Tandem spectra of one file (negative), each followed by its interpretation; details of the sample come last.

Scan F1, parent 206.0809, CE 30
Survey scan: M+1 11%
strong (>30%): 164.070 [C9H10NO2- loss of C2H2O] 206.081 [precursor]
medium (5-30%): 58.028 [C2H4NO-] 70.028 [C3H4NO-] 91.054 [C7H7-] 147.044 [C9H7O2- loss of C2H5NO]
weak (<5%): 202.884
Identity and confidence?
C11H13NO3, seen as [M-H]-. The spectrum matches N-acetylphenylalanine, CC(=O)NC(Cc1ccccc1)C(=O)O (MSI level 2). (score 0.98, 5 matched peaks). RT = 2.6 min

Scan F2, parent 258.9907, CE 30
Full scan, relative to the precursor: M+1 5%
strong (>30%): 179.033 [C9H7O4- loss of SO3]
medium (5-30%): 135.044 [C8H7O2-] 258.990 [precursor]
weak (<5%): 96.958
Annotation?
C9H7O7S-; most likely C9H8O7S as [M-H]-. No structure assigned. RT = 2.7 min

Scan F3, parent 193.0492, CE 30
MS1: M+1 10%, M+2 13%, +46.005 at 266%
strong (>30%): 193.049 [precursor]
weak (<5%): 62.003 83.012 [C4H3O2-] 134.035 [C8H6O2-•] 137.060 [C8H9O2- loss of C2O2] 149.059 [C9H9O2- loss of CO2] 165.054 [C9H9O3- loss of CO] 175.039 [C10H7O3- loss of H2O]
Identity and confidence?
C10H9O4-; most likely C10H10O4 as [M-H]-. No structure assigned. RT = 2.6 min

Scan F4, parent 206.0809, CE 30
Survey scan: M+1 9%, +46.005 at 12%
strong (>30%): 164.070 [C9H10NO2- loss of C2H2O] 206.081 [precursor]
medium (5-30%): 58.028 [C2H4NO-] 70.028 [C3H4NO-] 91.054 [C7H7-] 147.043 [C9H7O2- loss of C2H5NO]
weak (<5%): 137.918
Annotation?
N-acetylphenylalanine, C11H13NO3, [M-H]-, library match (level 2). SMILES CC(=O)NC(Cc1ccccc1)C(=O)O. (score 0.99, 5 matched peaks). RT = 2.5 min

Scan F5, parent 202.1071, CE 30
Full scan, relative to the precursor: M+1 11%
strong (>30%): 202.107 [precursor]
medium (5-30%): 130.086 [C6H12NO2- loss of C3H4O2] 158.117 [C8H16NO2- loss of CO2]
weak (<5%): 116.070 [C5H10NO2- loss of C4H6O2] 184.095 [C9H14NO3- loss of H2O] 186.089
Best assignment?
C9H16NO4-; most likely C9H17NO4 as [M-H]-. No structure assigned. Class: Carboxylic acids and derivatives. RT = 2.7 min

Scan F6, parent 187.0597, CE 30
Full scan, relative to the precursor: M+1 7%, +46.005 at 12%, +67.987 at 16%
strong (>30%): 73.028 [C3H5O2-] 143.070 [C7H11O3- loss of CO2] 187.060 [precursor]
medium (5-30%): 59.012 99.924 115.038 [C5H7O3- loss of C3H4O2] 115.919 125.059 [C7H9O2- loss of CH2O3] 125.096 169.049 [C8H9O4- loss of H2O]
Which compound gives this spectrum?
C8H11O5-; most likely C8H12O5 as [M-H]-. No structure assigned. RT = 2.6 min

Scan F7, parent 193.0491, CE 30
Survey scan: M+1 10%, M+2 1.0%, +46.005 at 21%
strong (>30%): 193.049 [precursor]
weak (<5%): 83.012 [C4H3O2-] 97.028 [C5H5O2- loss of C5H4O2] 137.059 [C8H9O2- loss of C2O2] 149.059 [C9H9O2- loss of CO2] 151.038 [C8H7O3- loss of C2H2O] 165.054 [C9H9O3- loss of CO] 175.039 [C10H7O3- loss of H2O]
Which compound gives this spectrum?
C10H9O4-; most likely C10H10O4 as [M-H]-. No structure assigned. RT = 2.7 min

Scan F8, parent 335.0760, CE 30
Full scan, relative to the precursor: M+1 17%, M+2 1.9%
strong (>30%): 161.023 [C9H5O3-] 335.076 [precursor]
medium (5-30%): 93.033 [C6H5O-] 135.044 [C8H7O2-] 173.044 [C7H9O5-] 179.034 [C9H7O4-]
weak (<5%): 133.028 137.023
What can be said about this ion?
C16H15O8-; most likely C16H16O8 as [M-H]-. No structure assigned. RT = 2.6 min.
Structure candidates for C16H16O8 [M-H]-, most likely first: 3-Caffeoylquinic acid lactone, O=C(C=Cc1ccc(O)c(O)c1)OC1CC2(O)CC(OC2=O)C1O: 10% | 4-Caffeoyl-1,5-quinide, O=C(C=Cc1ccc(O)c(O)c1)OC1C(O)CC2(O)CC1OC2=O: 9% | 4-o-caffeoylshikimic acid, O=C(C=Cc1ccc(O)c(O)c1)OC1C(O)C=C(C(=O)O)CC1O: 4% | Dactylifric acid, O=C(C=Cc1ccc(O)c(O)c1)OC1C=C(C(=O)O)CC(O)C1O: 4% | O=C(C=Cc1ccc(O)c(O)c1)OC1CC2(O)CC(O)C1OC2=O: 3% | other: 70%

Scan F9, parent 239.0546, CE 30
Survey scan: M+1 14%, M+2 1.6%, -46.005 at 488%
strong (>30%): 239.055 [precursor]
medium (5-30%): 109.028 [C6H5O2-] 129.017 [C5H5O4-] 133.064 [C9H9O-] 151.075 [C9H11O2- loss of C2O4] 153.054 [C8H9O3- loss of C3H2O3] 179.032 [C9H7O4- loss of C2H4O2] 195.065 [C10H11O4- loss of CO2] 197.044 [C9H9O5- loss of C2H2O] 221.045 [C11H9O5- loss of H2O]
Which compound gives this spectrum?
The ion is C11H11O6-. RT = 2.7 min

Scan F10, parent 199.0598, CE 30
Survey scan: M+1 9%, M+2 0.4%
strong (>30%): 59.012 [C2H3O2-] 69.033 [C4H5O-] 85.028 [C4H5O2-] 111.080 [C7H11O- loss of C2O4] 155.070 [C8H11O3- loss of CO2] 199.060 [precursor]
medium (5-30%): 95.048 [C6H7O-] 111.007 [C5H3O3- loss of C4H8O2] 127.075 [C7H11O2- loss of C2O3] 137.060 [C8H9O2- loss of CH2O3]
Which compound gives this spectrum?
Ion formula probably C9H11O5-. RT = 2.6 min

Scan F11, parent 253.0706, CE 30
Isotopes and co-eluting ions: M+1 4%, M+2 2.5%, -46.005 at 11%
strong (>30%): 253.071 [precursor]
medium (5-30%): 123.044 [C7H7O2-] 137.060 [C8H9O2-] 153.054 [C8H9O3-] 155.034 [C7H7O4- loss of C5H6O2] 165.090 [C10H13O2- loss of C2O4] 181.049 [C9H9O4- loss of C3H4O2] 209.080 [C11H13O4- loss of CO2] 235.061
weak (<5%): 127.038 [C6H7O3-]
What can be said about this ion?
Ion formula probably C12H13O6-. RT = 2.5 min

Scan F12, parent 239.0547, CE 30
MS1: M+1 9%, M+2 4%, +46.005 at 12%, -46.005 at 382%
strong (>30%): 197.044 [C9H9O5- loss of C2H2O] 239.055 [precursor]
medium (5-30%): 59.012 151.075 [C9H11O2- loss of C2O4] 153.054 [C8H9O3- loss of C3H2O3] 177.054 [C10H9O3- loss of CH2O3] 179.034 [C9H7O4- loss of C2H4O2] 195.065 [C10H11O4- loss of CO2] 219.047 221.044 [C11H9O5- loss of H2O]
Best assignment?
The ion is C11H11O6-. RT = 2.6 min

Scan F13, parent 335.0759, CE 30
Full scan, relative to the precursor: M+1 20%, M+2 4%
strong (>30%): 161.023 [C9H5O3-] 335.076 [precursor]
medium (5-30%): 135.044 [C8H7O2-] 173.044 [C7H9O5-] 179.034 [C9H7O4-]
weak (<5%): 93.033 133.027
What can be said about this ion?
C16H15O8-; most likely C16H16O8 as [M-H]-. No structure assigned. RT = 2.7 min.
Structure candidates for C16H16O8 [M-H]-, most likely first: 3-Caffeoylquinic acid lactone, O=C(C=Cc1ccc(O)c(O)c1)OC1CC2(O)CC(OC2=O)C1O: 10% | 4-Caffeoyl-1,5-quinide, O=C(C=Cc1ccc(O)c(O)c1)OC1C(O)CC2(O)CC1OC2=O: 9% | 4-o-caffeoylshikimic acid, O=C(C=Cc1ccc(O)c(O)c1)OC1C(O)C=C(C(=O)O)CC1O: 4% | Dactylifric acid, O=C(C=Cc1ccc(O)c(O)c1)OC1C=C(C(=O)O)CC(O)C1O: 4% | O=C(C=Cc1ccc(O)c(O)c1)OC1CC2(O)CC(O)C1OC2=O: 3% | other: 70%

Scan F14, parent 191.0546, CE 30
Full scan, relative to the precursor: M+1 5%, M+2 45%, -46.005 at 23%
strong (>30%): 191.055 [precursor]
medium (5-30%): 85.028 [C4H5O2-] 87.007 [C3H3O3-] 111.007 [C5H3O3- loss of C2H8O3]
weak (<5%): 91.110 102.947 116.141 153.126
What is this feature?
The ion is C7H11O6-. RT = 2.5 min

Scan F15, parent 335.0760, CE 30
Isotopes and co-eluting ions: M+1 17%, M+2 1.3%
strong (>30%): 161.023 [C9H5O3-] 335.076 [precursor]
medium (5-30%): 93.033 [C6H5O-] 135.043 [C8H7O2-] 173.044 [C7H9O5-] 179.033 [C9H7O4-]
weak (<5%): 137.023 198.912
Identity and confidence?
C16H15O8-; most likely C16H16O8 as [M-H]-. No structure assigned. RT = 2.6 min.
Structure candidates for C16H16O8 [M-H]-, most likely first: 3-Caffeoylquinic acid lactone, O=C(C=Cc1ccc(O)c(O)c1)OC1CC2(O)CC(OC2=O)C1O: 10% | 4-Caffeoyl-1,5-quinide, O=C(C=Cc1ccc(O)c(O)c1)OC1C(O)CC2(O)CC1OC2=O: 9% | 4-o-caffeoylshikimic acid, O=C(C=Cc1ccc(O)c(O)c1)OC1C(O)C=C(C(=O)O)CC1O: 4% | Dactylifric acid, O=C(C=Cc1ccc(O)c(O)c1)OC1C=C(C(=O)O)CC(O)C1O: 4% | O=C(C=Cc1ccc(O)c(O)c1)OC1CC2(O)CC(O)C1OC2=O: 3% | other: 70%

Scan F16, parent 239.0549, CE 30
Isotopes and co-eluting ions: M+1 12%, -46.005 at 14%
strong (>30%): 179.033 [C9H7O4- loss of C2H4O2] 197.044 [C9H9O5- loss of C2H2O] 239.055 [precursor]
medium (5-30%): 59.012 [C2H3O2-] 109.064 [C7H9O-] 137.023 [C7H5O3-] 151.039 [C8H7O3- loss of C3H4O3] 151.075 [C9H11O2- loss of C2O4] 153.054 [C8H9O3- loss of C3H2O3] 195.064 [C10H11O4- loss of CO2]
Best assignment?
The ion is C11H11O6-. RT = 2.5 min

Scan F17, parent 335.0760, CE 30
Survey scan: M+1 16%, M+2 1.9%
strong (>30%): 161.023 [C9H5O3-] 335.076 [precursor]
medium (5-30%): 135.044 [C8H7O2-] 173.044 [C7H9O5-] 179.033 [C9H7O4-] 198.908
weak (<5%): 93.032 137.022
What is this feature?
C16H15O8-; most likely C16H16O8 as [M-H]-. No structure assigned. RT = 2.7 min.
Structure candidates for C16H16O8 [M-H]-, most likely first: 3-Caffeoylquinic acid lactone, O=C(C=Cc1ccc(O)c(O)c1)OC1CC2(O)CC(OC2=O)C1O: 10% | 4-Caffeoyl-1,5-quinide, O=C(C=Cc1ccc(O)c(O)c1)OC1C(O)CC2(O)CC1OC2=O: 9% | 4-o-caffeoylshikimic acid, O=C(C=Cc1ccc(O)c(O)c1)OC1C(O)C=C(C(=O)O)CC1O: 4% | Dactylifric acid, O=C(C=Cc1ccc(O)c(O)c1)OC1C=C(C(=O)O)CC(O)C1O: 4% | O=C(C=Cc1ccc(O)c(O)c1)OC1CC2(O)CC(O)C1OC2=O: 3% | other: 70%

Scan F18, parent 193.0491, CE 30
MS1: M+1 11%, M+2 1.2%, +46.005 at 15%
strong (>30%): 193.049 [precursor]
medium (5-30%): 175.038 [C10H7O3- loss of H2O]
weak (<5%): 83.012 [C4H3O2-] 137.059 [C8H9O2- loss of C2O2] 149.059 [C9H9O2- loss of CO2] 151.038 [C8H7O3- loss of C2H2O] 165.054 [C9H9O3- loss of CO]
Best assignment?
Ion formula probably C10H9O4-. RT = 2.7 min

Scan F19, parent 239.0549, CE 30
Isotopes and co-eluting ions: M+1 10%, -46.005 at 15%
strong (>30%): 179.033 [C9H7O4- loss of C2H4O2] 197.044 [C9H9O5- loss of C2H2O] 239.054 [precursor]
medium (5-30%): 59.012 109.065 [C7H9O-] 137.023 [C7H5O3-] 151.075 [C9H11O2- loss of C2O4] 153.054 [C8H9O3- loss of C3H2O3] 177.055 [C10H9O3- loss of CH2O3] 195.065 [C10H11O4- loss of CO2]
What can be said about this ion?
The ion is C11H11O6-. RT = 2.5 min

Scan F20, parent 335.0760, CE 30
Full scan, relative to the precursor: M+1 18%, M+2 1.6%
strong (>30%): 161.023 [C9H5O3-] 335.076 [precursor]
medium (5-30%): 135.044 [C8H7O2-] 173.044 [C7H9O5-] 179.033 [C9H7O4-]
weak (<5%): 93.033 133.027 155.034 198.898
Identity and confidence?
C16H15O8-; most likely C16H16O8 as [M-H]-. No structure assigned. RT = 2.5 min.
Structure candidates for C16H16O8 [M-H]-, most likely first: 3-Caffeoylquinic acid lactone, O=C(C=Cc1ccc(O)c(O)c1)OC1CC2(O)CC(OC2=O)C1O: 10% | 4-Caffeoyl-1,5-quinide, O=C(C=Cc1ccc(O)c(O)c1)OC1C(O)CC2(O)CC1OC2=O: 9% | 4-o-caffeoylshikimic acid, O=C(C=Cc1ccc(O)c(O)c1)OC1C(O)C=C(C(=O)O)CC1O: 4% | Dactylifric acid, O=C(C=Cc1ccc(O)c(O)c1)OC1C=C(C(=O)O)CC(O)C1O: 4% | O=C(C=Cc1ccc(O)c(O)c1)OC1CC2(O)CC(O)C1OC2=O: 3% | other: 70%

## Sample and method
Organism or sample type: Homo sapiens
MS platform: Thermo Q Exactive Plus Orbitrap
Study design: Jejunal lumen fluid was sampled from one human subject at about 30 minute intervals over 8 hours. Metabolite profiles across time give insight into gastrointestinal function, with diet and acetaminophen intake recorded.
This injection: time: time point 14; material: jejunum lumen supernatant; method: HILIC, negative mode; factor: Time point 14
Study: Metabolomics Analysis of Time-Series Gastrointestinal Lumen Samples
